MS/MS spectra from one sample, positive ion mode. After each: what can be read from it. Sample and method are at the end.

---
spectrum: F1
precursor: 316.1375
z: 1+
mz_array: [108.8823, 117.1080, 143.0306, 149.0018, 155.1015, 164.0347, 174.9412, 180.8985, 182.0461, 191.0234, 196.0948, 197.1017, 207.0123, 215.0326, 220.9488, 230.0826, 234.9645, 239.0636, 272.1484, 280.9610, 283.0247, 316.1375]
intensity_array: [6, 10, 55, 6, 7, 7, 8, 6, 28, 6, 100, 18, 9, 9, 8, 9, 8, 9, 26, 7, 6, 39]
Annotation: The ion is C12H23NNaO7+. (p = 0.91). Elutes at 34 s.

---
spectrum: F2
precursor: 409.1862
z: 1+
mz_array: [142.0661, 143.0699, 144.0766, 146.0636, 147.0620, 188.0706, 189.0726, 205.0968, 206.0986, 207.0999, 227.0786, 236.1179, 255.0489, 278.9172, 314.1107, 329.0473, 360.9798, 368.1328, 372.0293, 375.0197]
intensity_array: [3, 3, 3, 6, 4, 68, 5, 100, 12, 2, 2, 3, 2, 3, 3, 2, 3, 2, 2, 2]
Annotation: The ion is C22H25N4O4+. Class: Indoles and derivatives. (p = 0.99). Elutes at 84 s.

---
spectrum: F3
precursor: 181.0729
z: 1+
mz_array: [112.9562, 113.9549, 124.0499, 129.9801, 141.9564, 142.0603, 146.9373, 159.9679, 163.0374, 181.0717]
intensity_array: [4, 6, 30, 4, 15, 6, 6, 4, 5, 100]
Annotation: Ion C7H9N4O2+, likely [M+H]+ of C7H8N4O2; structure open. (p = 0.99). Elutes at 99 s.
Possible structures for C7H8N4O2 [M+H]+ (probability): Theophylline, Cn1c(=O)c2[nH]cnc2n(C)c1=O, p=0.49; 1,9-dimethyl-7H-purine-6,8-dione, Cn1cnc2c([nH]c(=O)n2C)c1=O, p=0.13; Cn1c2ncnc-2c(O)n(C)c1=O, p=0.08; none of these, p=0.30

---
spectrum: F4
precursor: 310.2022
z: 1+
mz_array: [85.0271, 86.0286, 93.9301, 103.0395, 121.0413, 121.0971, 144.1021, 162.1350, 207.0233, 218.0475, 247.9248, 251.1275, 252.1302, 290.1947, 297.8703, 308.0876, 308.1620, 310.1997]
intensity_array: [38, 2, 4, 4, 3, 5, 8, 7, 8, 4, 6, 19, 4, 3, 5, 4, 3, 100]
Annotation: acylcarnitine; CAR 10:3; C17H27NO4; [M+H]+. Elutes at 186 s.

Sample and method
Organism or sample type: Homo sapiens
MS platform: maXis
Study: DrugMetabolism
